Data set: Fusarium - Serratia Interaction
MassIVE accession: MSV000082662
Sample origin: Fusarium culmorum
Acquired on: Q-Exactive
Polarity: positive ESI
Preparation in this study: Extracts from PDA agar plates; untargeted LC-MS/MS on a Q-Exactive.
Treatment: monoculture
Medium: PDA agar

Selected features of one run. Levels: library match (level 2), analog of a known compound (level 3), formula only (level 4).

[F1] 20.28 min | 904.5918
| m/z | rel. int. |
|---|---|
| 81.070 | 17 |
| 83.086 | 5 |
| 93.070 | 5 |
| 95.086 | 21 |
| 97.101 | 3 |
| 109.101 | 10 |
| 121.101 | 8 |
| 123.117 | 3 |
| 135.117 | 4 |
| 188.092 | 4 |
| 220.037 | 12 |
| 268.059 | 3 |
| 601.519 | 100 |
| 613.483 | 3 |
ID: C47H87NO13P+; most likely C47H86NO13P as [M+H]+. No structure assigned. Likely class: Glycerophospholipids. Confidence 0.96.
Chance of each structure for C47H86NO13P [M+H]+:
- 0.21 CCCCCC=CCC=CCCCCCCCC(=O)OC(COC(=O)CCCCCCCC=CCCCCCCCC)COP(=O)(O)OCCNCC1(O)OCC(O)C(O)C1O (in silico)
- 0.06 CCCCCC=CCC=CCC=CCCCCCCC(=O)OC(COC(=O)CCCCCCCCCCCCCCC)COP(=O)(O)OCCNCC1(O)OCC(O)C(O)C1O
- 0.73 other
Peak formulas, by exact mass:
- 601.519 = C39H69O4+
- 220.037 = C7H11NO5P+
- 188.092 = C8H14NO4+
- 121.101 = C9H13+
- 109.101 = C8H13+
- 95.086 = C7H11+
- 93.070 = C7H9+
- 83.086 = C6H11+
- 81.070 = C6H9+

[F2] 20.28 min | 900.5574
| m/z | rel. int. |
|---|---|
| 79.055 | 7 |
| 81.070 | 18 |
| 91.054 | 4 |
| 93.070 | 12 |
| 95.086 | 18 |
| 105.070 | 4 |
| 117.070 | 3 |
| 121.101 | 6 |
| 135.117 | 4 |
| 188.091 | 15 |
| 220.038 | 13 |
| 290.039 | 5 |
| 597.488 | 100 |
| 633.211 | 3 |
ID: C47H83NO13P+; most likely C47H82NO13P as [M+H]+. No structure assigned. Likely class: Glycerophospholipids. Confidence 0.96.
Chance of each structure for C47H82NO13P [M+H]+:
- 0.17 CCC=CCC=CCC=CCCCCCCCC(=O)OC(COC(=O)CCCCCCCC=CCC=CCCCCC)COP(=O)(O)OCCNCC1(O)OCC(O)C(O)C1O (in silico)
- 0.83 other
Peak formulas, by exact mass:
- 220.038 = C7H11NO5P+
- 188.091 = C8H14NO4+
- 121.101 = C9H13+
- 105.070 = C8H9+
- 95.086 = C7H11+
- 93.070 = C7H9+
- 81.070 = C6H9+
- 79.055 = C6H7+

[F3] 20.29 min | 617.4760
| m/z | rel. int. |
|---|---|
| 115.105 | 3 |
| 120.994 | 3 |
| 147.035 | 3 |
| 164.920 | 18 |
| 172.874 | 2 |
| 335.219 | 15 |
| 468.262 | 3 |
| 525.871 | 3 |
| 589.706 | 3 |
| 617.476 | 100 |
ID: No annotation.

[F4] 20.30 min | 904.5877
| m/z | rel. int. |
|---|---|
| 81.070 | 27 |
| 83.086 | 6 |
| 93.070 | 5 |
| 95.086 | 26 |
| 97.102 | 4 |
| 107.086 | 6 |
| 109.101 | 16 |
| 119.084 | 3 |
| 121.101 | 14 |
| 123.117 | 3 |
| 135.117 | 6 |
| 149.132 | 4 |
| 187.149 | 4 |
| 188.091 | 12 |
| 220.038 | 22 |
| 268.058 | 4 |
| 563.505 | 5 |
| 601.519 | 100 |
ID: C47H87NO13P+; most likely C47H86NO13P as [M+H]+. No structure assigned. Likely class: Glycerophospholipids. Confidence 0.96.
Chance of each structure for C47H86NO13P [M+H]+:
- 0.21 CCCCCC=CCC=CCCCCCCCC(=O)OC(COC(=O)CCCCCCCC=CCCCCCCCC)COP(=O)(O)OCCNCC1(O)OCC(O)C(O)C1O (in silico)
- 0.06 CCCCCC=CCC=CCC=CCCCCCCC(=O)OC(COC(=O)CCCCCCCCCCCCCCC)COP(=O)(O)OCCNCC1(O)OCC(O)C(O)C1O
- 0.73 other
Peak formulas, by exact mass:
- 601.519 = C39H69O4+
- 563.505 = C36H67O4+
- 268.058 = C8H15NO7P+
- 220.038 = C7H11NO5P+
- 188.091 = C8H14NO4+
- 135.117 = C10H15+
- 121.101 = C9H13+
- 109.101 = C8H13+
- 107.086 = C8H11+
- 95.086 = C7H11+
- 93.070 = C7H9+
- 83.086 = C6H11+
- 81.070 = C6H9+

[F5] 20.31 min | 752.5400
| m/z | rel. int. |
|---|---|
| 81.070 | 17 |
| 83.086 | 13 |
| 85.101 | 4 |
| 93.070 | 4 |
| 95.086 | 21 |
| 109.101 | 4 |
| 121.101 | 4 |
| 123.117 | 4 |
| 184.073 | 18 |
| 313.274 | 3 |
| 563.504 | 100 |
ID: Level 3: PG 33:1 | C39H75O10P | [M+NH4]+.
Peak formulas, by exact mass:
- 563.504 = C36H67O4+
- 123.117 = C9H15+
- 95.086 = C7H11+
- 83.086 = C6H11+
- 81.070 = C6H9+

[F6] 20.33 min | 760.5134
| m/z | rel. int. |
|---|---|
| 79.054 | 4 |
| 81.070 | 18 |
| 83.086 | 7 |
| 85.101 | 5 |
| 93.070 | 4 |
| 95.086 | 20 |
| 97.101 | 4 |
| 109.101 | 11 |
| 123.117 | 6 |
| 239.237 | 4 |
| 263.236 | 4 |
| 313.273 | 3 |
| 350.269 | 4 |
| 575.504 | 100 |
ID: phosphatidylserine; PS 34:2; C40H74NO10P; [M+H]+.
Peak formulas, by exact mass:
- 575.504 = C37H67O4+
- 350.269 = C21H36NO3+
- 263.236 = C18H31O+
- 123.117 = C9H15+
- 109.101 = C8H13+
- 95.086 = C7H11+
- 93.070 = C7H9+
- 85.101 = C6H13+
- 83.086 = C6H11+
- 81.070 = C6H9+

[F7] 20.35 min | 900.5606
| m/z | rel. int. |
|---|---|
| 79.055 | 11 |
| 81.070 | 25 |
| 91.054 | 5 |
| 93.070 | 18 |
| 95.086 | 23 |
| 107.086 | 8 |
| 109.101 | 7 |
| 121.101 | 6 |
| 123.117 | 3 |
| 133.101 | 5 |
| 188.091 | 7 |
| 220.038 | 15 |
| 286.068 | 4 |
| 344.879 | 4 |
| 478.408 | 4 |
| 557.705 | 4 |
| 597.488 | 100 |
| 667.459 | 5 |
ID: C47H83NO13P+; most likely C47H82NO13P as [M+H]+. No structure assigned. Likely class: Glycerophospholipids. Confidence 0.95.
Chance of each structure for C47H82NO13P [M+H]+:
- 0.17 CCC=CCC=CCC=CCCCCCCCC(=O)OC(COC(=O)CCCCCCCC=CCC=CCCCCC)COP(=O)(O)OCCNCC1(O)OCC(O)C(O)C1O (in silico)
- 0.83 other
Peak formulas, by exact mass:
- 286.068 = C8H17NO8P+
- 220.038 = C7H11NO5P+
- 133.101 = C10H13+
- 121.101 = C9H13+
- 109.101 = C8H13+
- 107.086 = C8H11+
- 95.086 = C7H11+
- 93.070 = C7H9+
- 91.054 = C7H7+
- 81.070 = C6H9+
- 79.055 = C6H7+

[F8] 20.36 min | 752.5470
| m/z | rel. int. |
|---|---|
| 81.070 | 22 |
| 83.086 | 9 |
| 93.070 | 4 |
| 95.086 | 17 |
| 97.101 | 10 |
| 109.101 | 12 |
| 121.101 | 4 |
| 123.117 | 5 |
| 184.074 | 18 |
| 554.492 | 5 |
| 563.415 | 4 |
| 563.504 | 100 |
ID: [M+NH4]+ of PG 33:1, C39H75O10P (rule-based lipid annotation). Only the total of carbons and double bonds is known.
Peak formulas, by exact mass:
- 563.504 = C36H67O4+
- 554.492 = C37H64NO2+
- 123.117 = C9H15+
- 121.101 = C9H13+
- 109.101 = C8H13+
- 97.101 = C7H13+
- 95.086 = C7H11+
- 83.086 = C6H11+
- 81.070 = C6H9+

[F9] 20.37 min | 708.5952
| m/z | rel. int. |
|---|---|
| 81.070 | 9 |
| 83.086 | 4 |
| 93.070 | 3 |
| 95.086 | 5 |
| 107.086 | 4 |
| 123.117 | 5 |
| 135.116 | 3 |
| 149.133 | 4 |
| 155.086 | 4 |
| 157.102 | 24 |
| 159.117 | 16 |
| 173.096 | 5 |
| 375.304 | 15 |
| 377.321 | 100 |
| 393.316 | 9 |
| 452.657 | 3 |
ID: C46H78NO4+; most likely C46H74O4 as [M+NH4]+. No structure assigned. Likely class: Steroids and steroid derivatives. Confidence 0.97.
Chance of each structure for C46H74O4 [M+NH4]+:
- 0.24 CCCCCC=CCC=CCCCCCCCC(=O)OC1CCC2(C)C3CCC4(C)C(C(C)C=CC(C)C(C)C)CCC4C34C=CC2(C1)OO4
- 0.04 Erinarol C, CCC=CCC=CCC=CCCCCCCCC(=O)OC1C=C2C3CCC(C(C)C=CC(C)C(C)C)C3(C)CCC2C2(C)CCC(O)CC12O
- 0.72 other
Peak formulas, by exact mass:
- 393.316 = C28H41O+
- 377.321 = C28H41+
- 375.304 = C28H39+
- 173.096 = C12H13O+
- 159.117 = C12H15+
- 157.102 = C12H13+
- 149.133 = C11H17+
- 123.117 = C9H15+
- 95.086 = C7H11+
- 81.070 = C6H9+

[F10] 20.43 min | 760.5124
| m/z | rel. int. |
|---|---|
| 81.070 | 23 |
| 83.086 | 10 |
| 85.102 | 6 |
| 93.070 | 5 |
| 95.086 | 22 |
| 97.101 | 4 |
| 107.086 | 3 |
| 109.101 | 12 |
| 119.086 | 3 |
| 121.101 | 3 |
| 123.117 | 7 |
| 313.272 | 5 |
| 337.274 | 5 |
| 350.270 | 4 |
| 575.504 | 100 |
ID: PS 34:2, C40H74NO10P, [M+H]+; phosphatidylserine by its class-specific fragments.
Peak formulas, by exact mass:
- 575.504 = C37H67O4+
- 350.270 = C21H36NO3+
- 337.274 = C21H37O3+
- 313.272 = C19H37O3+
- 123.117 = C9H15+
- 109.101 = C8H13+
- 97.101 = C7H13+
- 95.086 = C7H11+
- 93.070 = C7H9+
- 85.102 = C6H13+
- 83.086 = C6H11+
- 81.070 = C6H9+

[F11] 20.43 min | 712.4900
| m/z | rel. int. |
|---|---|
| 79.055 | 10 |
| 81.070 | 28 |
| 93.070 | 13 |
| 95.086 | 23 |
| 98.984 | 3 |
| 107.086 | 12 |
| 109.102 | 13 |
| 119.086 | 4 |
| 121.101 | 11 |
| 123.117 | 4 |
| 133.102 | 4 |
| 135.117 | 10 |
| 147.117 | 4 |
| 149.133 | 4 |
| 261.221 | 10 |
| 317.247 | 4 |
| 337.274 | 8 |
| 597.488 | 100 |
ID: Ion formula C39H71NO8P+; adduct and structure open. Likely class: Glycerophospholipids. Confidence 0.93.
Peak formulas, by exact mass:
- 337.274 = C21H37O3+
- 261.221 = C18H29O+
- 147.117 = C11H15+
- 135.117 = C10H15+
- 133.102 = C10H13+
- 123.117 = C9H15+
- 121.101 = C9H13+
- 119.086 = C9H11+
- 109.102 = C8H13+
- 107.086 = C8H11+
- 95.086 = C7H11+
- 93.070 = C7H9+
- 81.070 = C6H9+
- 79.055 = C6H7+

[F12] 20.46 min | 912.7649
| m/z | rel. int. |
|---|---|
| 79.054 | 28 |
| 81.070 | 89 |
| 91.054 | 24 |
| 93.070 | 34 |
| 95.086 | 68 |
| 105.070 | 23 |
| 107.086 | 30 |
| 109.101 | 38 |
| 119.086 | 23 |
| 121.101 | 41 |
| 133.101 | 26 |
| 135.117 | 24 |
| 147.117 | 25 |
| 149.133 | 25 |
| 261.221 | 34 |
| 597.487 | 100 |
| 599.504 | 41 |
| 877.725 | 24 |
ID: Ion formula C55H103NNaO7+; adduct and structure open. This ion alone may not settle the call. Confidence 0.95.
Peak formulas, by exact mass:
- 597.487 = C37H66NaO4+
- 261.221 = C18H29O+
- 149.133 = C11H17+
- 147.117 = C11H15+
- 135.117 = C10H15+
- 133.101 = C10H13+
- 121.101 = C9H13+
- 119.086 = C9H11+
- 109.101 = C8H13+
- 107.086 = C8H11+
- 105.070 = C8H9+
- 95.086 = C7H11+
- 93.070 = C7H9+
- 91.054 = C7H7+
- 81.070 = C6H9+
- 79.054 = C6H7+

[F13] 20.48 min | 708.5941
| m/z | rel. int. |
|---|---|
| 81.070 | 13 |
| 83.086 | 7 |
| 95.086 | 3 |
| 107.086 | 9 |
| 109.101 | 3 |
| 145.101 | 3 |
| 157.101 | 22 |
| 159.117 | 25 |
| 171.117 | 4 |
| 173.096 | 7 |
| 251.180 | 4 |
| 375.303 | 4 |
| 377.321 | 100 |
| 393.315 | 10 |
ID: C46H78NO4+; most likely C46H74O4 as [M+NH4]+. No structure assigned. Confidence 0.98.
Chance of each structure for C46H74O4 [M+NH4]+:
- 0.24 CCCCCC=CCC=CCCCCCCCC(=O)OC1CCC2(C)C3CCC4(C)C(C(C)C=CC(C)C(C)C)CCC4C34C=CC2(C1)OO4
- 0.04 Erinarol C, CCC=CCC=CCC=CCCCCCCCC(=O)OC1C=C2C3CCC(C(C)C=CC(C)C(C)C)C3(C)CCC2C2(C)CCC(O)CC12O
- 0.72 other
Peak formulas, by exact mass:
- 393.315 = C28H41O+
- 377.321 = C28H41+
- 173.096 = C12H13O+
- 159.117 = C12H15+
- 157.101 = C12H13+
- 107.086 = C8H11+
- 83.086 = C6H11+
- 81.070 = C6H9+

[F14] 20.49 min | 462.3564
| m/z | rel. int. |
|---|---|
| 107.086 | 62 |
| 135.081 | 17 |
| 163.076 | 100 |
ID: Ion formula C28H48NO4+; adduct and structure open. Confidence 0.97.
Peak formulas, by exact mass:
- 163.076 = C10H11O2+
- 135.081 = C9H11O+
- 107.086 = C8H11+

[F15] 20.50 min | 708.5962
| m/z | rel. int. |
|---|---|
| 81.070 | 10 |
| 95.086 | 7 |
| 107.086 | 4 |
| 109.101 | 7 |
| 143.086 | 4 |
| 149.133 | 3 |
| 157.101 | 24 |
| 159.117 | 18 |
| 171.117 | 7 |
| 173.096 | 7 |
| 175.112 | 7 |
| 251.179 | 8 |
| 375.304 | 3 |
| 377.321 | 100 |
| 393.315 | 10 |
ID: C46H78NO4+; most likely C46H74O4 as [M+NH4]+. No structure assigned. Likely class: Steroids and steroid derivatives. Confidence 0.97.
Chance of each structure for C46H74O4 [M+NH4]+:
- 0.24 CCCCCC=CCC=CCCCCCCCC(=O)OC1CCC2(C)C3CCC4(C)C(C(C)C=CC(C)C(C)C)CCC4C34C=CC2(C1)OO4
- 0.04 Erinarol C, CCC=CCC=CCC=CCCCCCCCC(=O)OC1C=C2C3CCC(C(C)C=CC(C)C(C)C)C3(C)CCC2C2(C)CCC(O)CC12O
- 0.72 other
Peak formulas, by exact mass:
- 393.315 = C28H41O+
- 377.321 = C28H41+
- 251.179 = C19H23+
- 175.112 = C12H15O+
- 173.096 = C12H13O+
- 171.117 = C13H15+
- 159.117 = C12H15+
- 157.101 = C12H13+
- 109.101 = C8H13+
- 95.086 = C7H11+
- 81.070 = C6H9+

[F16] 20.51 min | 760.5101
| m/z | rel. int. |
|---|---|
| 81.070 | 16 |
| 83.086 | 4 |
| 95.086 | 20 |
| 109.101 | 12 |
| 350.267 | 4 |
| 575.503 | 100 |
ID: [M+H]+ of PS 34:2, C40H74NO10P (rule-based lipid annotation).
Peak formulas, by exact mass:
- 575.503 = C37H67O4+
- 109.101 = C8H13+
- 95.086 = C7H11+
- 83.086 = C6H11+
- 81.070 = C6H9+

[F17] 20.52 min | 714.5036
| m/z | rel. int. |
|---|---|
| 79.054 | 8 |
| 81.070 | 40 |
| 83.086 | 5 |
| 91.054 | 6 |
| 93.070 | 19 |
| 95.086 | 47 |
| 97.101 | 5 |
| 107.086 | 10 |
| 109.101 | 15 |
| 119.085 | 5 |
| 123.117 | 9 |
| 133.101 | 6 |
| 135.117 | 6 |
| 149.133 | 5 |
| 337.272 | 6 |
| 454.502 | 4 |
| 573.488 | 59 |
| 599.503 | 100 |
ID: Fragments are those of a phosphatidylethanolamine. Mass fits PE 34:3, C39H72NO8P, as [M+H]+.
Peak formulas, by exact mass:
- 573.488 = C37H65O4+
- 337.272 = C21H37O3+
- 149.133 = C11H17+
- 135.117 = C10H15+
- 133.101 = C10H13+
- 123.117 = C9H15+
- 119.085 = C9H11+
- 109.101 = C8H13+
- 107.086 = C8H11+
- 97.101 = C7H13+
- 95.086 = C7H11+
- 93.070 = C7H9+
- 91.054 = C7H7+
- 83.086 = C6H11+
- 81.070 = C6H9+
- 79.054 = C6H7+

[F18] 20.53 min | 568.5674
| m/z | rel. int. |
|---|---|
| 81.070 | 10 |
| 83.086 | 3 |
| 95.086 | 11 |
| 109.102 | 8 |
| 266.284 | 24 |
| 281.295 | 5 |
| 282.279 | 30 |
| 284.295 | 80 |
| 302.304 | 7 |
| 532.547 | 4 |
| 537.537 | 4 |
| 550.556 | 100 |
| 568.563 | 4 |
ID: Lipid Cer 36:0;O2 (C36H73NO3, [M+H]+), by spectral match. Sum composition; the individual chains are not resolved. Class: ceramide.
Peak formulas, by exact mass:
- 568.563 = precursor
- 550.556 = C36H72NO2+
- 532.547 = C36H70NO+
- 302.304 = C18H40NO2+
- 284.295 = C18H38NO+
- 266.284 = C18H36N+
- 109.102 = C8H13+
- 95.086 = C7H11+

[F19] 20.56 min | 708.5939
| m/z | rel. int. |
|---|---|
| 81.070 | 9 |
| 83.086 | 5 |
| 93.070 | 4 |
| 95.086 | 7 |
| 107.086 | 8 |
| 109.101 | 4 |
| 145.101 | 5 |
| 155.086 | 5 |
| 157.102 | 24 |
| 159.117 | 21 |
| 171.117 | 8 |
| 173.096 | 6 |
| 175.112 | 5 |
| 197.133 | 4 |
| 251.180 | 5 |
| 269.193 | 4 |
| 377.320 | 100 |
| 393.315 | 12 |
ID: C46H78NO4+; most likely C46H74O4 as [M+NH4]+. No structure assigned. Confidence 0.98.
Chance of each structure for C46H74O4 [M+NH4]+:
- 0.24 CCCCCC=CCC=CCCCCCCCC(=O)OC1CCC2(C)C3CCC4(C)C(C(C)C=CC(C)C(C)C)CCC4C34C=CC2(C1)OO4
- 0.04 Erinarol C, CCC=CCC=CCC=CCCCCCCCC(=O)OC1C=C2C3CCC(C(C)C=CC(C)C(C)C)C3(C)CCC2C2(C)CCC(O)CC12O
- 0.72 other
Peak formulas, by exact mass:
- 393.315 = C28H41O+
- 377.320 = C28H41+
- 251.180 = C19H23+
- 197.133 = C15H17+
- 175.112 = C12H15O+
- 173.096 = C12H13O+
- 171.117 = C13H15+
- 159.117 = C12H15+
- 157.102 = C12H13+
- 155.086 = C12H11+
- 145.101 = C11H13+
- 109.101 = C8H13+
- 107.086 = C8H11+
- 95.086 = C7H11+
- 93.070 = C7H9+
- 83.086 = C6H11+
- 81.070 = C6H9+

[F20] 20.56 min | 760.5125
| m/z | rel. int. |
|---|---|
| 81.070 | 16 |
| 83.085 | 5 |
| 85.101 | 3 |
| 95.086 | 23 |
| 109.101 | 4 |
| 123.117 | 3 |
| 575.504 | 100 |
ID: PS 34:2, C40H74NO10P, [M+H]+; phosphatidylserine by its class-specific fragments. Sum composition; the individual chains are not resolved.
Peak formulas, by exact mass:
- 575.504 = C37H67O4+
- 109.101 = C8H13+
- 95.086 = C7H11+
- 83.085 = C6H11+
- 81.070 = C6H9+

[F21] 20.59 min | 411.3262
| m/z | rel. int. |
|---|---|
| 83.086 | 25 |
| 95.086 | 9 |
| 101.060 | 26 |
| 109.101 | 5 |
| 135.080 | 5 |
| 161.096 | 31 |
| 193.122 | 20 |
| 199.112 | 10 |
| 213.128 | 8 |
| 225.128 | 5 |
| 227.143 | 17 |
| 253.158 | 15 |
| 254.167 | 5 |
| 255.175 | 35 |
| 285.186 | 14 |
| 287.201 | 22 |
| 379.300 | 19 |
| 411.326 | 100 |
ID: Ion formula C28H43O2+; adduct and structure open. Confidence 0.98.
Peak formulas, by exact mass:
- 411.326 = precursor
- 379.300 = C27H39O+
- 287.201 = C19H27O2+
- 285.186 = C19H25O2+
- 255.175 = C18H23O+
- 254.167 = C18H22O+•
- 253.158 = C18H21O+
- 227.143 = C16H19O+
- 225.128 = C16H17O+
- 213.128 = C15H17O+
- 199.112 = C14H15O+
- 193.122 = C12H17O2+
- 161.096 = C11H13O+
- 135.080 = C9H11O+
- 109.101 = C8H13+
- 101.060 = C5H9O2+
- 95.086 = C7H11+
- 83.086 = C6H11+

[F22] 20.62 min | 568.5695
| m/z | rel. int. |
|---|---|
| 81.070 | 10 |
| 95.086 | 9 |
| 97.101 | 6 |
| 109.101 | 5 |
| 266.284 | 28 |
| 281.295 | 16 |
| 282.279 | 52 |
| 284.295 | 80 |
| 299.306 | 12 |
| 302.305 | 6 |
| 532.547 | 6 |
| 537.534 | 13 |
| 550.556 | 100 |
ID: Level 3: C36H73NO3 | [M+H]+ | Cer 36:0;O2 or isomer.
Peak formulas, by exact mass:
- 550.556 = C36H72NO2+
- 532.547 = C36H70NO+
- 302.305 = C18H40NO2+
- 284.295 = C18H38NO+
- 266.284 = C18H36N+
- 109.101 = C8H13+
- 97.101 = C7H13+
- 95.086 = C7H11+

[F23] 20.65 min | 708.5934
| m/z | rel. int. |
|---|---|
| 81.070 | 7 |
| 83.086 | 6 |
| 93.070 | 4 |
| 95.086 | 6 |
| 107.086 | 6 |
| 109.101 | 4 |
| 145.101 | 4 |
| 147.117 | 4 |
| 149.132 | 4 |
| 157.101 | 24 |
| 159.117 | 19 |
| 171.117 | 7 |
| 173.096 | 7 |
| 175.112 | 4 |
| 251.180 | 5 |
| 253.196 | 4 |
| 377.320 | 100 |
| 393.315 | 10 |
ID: C46H78NO4+; most likely C46H74O4 as [M+NH4]+. No structure assigned. Likely class: Steroids and steroid derivatives. Confidence 0.97.
Chance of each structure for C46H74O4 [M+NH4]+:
- 0.24 CCCCCC=CCC=CCCCCCCCC(=O)OC1CCC2(C)C3CCC4(C)C(C(C)C=CC(C)C(C)C)CCC4C34C=CC2(C1)OO4
- 0.04 Erinarol C, CCC=CCC=CCC=CCCCCCCCC(=O)OC1C=C2C3CCC(C(C)C=CC(C)C(C)C)C3(C)CCC2C2(C)CCC(O)CC12O
- 0.72 other
Peak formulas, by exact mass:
- 393.315 = C28H41O+
- 377.320 = C28H41+
- 253.196 = C19H25+
- 251.180 = C19H23+
- 175.112 = C12H15O+
- 173.096 = C12H13O+
- 171.117 = C13H15+
- 159.117 = C12H15+
- 157.101 = C12H13+
- 147.117 = C11H15+
- 107.086 = C8H11+
- 95.086 = C7H11+
- 93.070 = C7H9+
- 83.086 = C6H11+
- 81.070 = C6H9+

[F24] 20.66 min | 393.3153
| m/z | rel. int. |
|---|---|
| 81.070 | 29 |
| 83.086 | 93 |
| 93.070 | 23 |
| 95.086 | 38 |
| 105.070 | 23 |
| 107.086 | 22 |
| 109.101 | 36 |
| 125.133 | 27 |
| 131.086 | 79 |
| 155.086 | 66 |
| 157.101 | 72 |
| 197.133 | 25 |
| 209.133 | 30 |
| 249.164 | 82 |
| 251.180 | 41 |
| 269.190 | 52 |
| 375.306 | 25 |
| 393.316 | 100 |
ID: Ion formula C28H41O+; adduct and structure open. Confidence 0.99.
Chance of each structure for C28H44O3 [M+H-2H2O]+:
- 0.07 Ananstrep C, CC(C)C(C)C=CC(C)C1CCC2C3=C(CCC21C)C1(C)CCC(O)CC12OC2C3O
- 0.03 CC(C)C(C)C=CC(C)C1CCC2C3=CC(O)C45CC(O)CCC4(C)C3(CCC21C)O5
- 0.90 other
Peak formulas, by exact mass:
- 393.316 = precursor
- 375.306 = C28H39+
- 269.190 = C19H25O+
- 251.180 = C19H23+
- 249.164 = C19H21+
- 209.133 = C16H17+
- 197.133 = C15H17+
- 157.101 = C12H13+
- 155.086 = C12H11+
- 131.086 = C10H11+
- 125.133 = C9H17+
- 109.101 = C8H13+
- 107.086 = C8H11+
- 105.070 = C8H9+
- 95.086 = C7H11+
- 93.070 = C7H9+
- 83.086 = C6H11+
- 81.070 = C6H9+

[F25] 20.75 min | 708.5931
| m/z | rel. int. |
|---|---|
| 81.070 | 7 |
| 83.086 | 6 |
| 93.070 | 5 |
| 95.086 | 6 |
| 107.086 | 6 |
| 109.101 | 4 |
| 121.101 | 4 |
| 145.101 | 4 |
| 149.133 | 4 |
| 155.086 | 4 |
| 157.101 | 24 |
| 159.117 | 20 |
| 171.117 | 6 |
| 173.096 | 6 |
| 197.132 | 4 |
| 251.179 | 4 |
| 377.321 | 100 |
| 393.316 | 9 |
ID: C46H78NO4+; most likely C46H74O4 as [M+NH4]+. No structure assigned. Confidence 0.97.
Chance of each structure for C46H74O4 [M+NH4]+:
- 0.24 CCCCCC=CCC=CCCCCCCCC(=O)OC1CCC2(C)C3CCC4(C)C(C(C)C=CC(C)C(C)C)CCC4C34C=CC2(C1)OO4
- 0.04 Erinarol C, CCC=CCC=CCC=CCCCCCCCC(=O)OC1C=C2C3CCC(C(C)C=CC(C)C(C)C)C3(C)CCC2C2(C)CCC(O)CC12O
- 0.72 other
Peak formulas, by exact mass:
- 393.316 = C28H41O+
- 377.321 = C28H41+
- 251.179 = C19H23+
- 173.096 = C12H13O+
- 171.117 = C13H15+
- 159.117 = C12H15+
- 157.101 = C12H13+
- 149.133 = C11H17+
- 145.101 = C11H13+
- 121.101 = C9H13+
- 109.101 = C8H13+
- 107.086 = C8H11+
- 95.086 = C7H11+
- 93.070 = C7H9+
- 83.086 = C6H11+
- 81.070 = C6H9+

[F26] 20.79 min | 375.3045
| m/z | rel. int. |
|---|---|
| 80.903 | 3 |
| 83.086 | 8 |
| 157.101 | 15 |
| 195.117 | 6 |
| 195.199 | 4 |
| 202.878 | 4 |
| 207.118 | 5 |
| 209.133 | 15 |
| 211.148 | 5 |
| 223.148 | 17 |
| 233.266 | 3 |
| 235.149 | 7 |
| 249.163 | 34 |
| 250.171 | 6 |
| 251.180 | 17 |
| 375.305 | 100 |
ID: Ion formula C28H39+; adduct and structure open. Confidence 0.95.
Peak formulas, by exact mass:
- 375.305 = precursor
- 251.180 = C19H23+
- 250.171 = C19H22+•
- 249.163 = C19H21+
- 235.149 = C18H19+
- 223.148 = C17H19+
- 211.148 = C16H19+
- 209.133 = C16H17+
- 207.118 = C16H15+
- 195.117 = C15H15+
- 157.101 = C12H13+
- 83.086 = C6H11+

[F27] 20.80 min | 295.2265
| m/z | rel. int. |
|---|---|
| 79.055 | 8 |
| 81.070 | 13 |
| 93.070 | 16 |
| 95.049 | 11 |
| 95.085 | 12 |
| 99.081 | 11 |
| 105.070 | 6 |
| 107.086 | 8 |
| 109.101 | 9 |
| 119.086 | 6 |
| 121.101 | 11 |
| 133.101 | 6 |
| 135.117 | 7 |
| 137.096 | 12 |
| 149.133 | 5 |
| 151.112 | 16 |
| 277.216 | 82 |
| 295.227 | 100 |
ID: Ion formula C18H31O3+; adduct and structure open. Likely class: Fatty Acyls. Confidence 1.00.
Peak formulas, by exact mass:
- 295.227 = precursor
- 277.216 = C18H29O2+
- 151.112 = C10H15O+
- 149.133 = C11H17+
- 137.096 = C9H13O+
- 135.117 = C10H15+
- 133.101 = C10H13+
- 121.101 = C9H13+
- 119.086 = C9H11+
- 109.101 = C8H13+
- 107.086 = C8H11+
- 105.070 = C8H9+
- 99.081 = C6H11O+
- 95.085 = C7H11+
- 95.049 = C6H7O+
- 93.070 = C7H9+
- 81.070 = C6H9+
- 79.055 = C6H7+

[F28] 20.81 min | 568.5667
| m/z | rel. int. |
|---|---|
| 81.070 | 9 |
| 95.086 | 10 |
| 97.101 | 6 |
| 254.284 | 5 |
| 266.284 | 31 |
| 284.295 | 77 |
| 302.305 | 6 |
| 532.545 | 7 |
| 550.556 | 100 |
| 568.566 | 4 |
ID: Lipid Cer 36:0;O2 (C36H73NO3, [M+H]+), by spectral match.
Peak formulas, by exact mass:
- 568.566 = precursor
- 550.556 = C36H72NO2+
- 532.545 = C36H70NO+
- 302.305 = C18H40NO2+
- 284.295 = C18H38NO+
- 266.284 = C18H36N+
- 254.284 = C17H36N+
- 97.101 = C7H13+
- 95.086 = C7H11+

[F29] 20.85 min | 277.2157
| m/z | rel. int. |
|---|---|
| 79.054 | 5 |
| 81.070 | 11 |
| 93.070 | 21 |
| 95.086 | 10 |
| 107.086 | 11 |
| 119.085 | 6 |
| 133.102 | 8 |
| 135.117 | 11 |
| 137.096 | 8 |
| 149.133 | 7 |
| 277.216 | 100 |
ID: Ion formula C18H29O2+; adduct and structure open. Likely class: Fatty Acyls. May be an in-source fragment. Confidence 1.00.
Peak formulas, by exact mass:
- 277.216 = precursor
- 149.133 = C11H17+
- 137.096 = C9H13O+
- 135.117 = C10H15+
- 133.102 = C10H13+
- 119.085 = C9H11+
- 107.086 = C8H11+
- 95.086 = C7H11+
- 93.070 = C7H9+
- 81.070 = C6H9+
- 79.054 = C6H7+
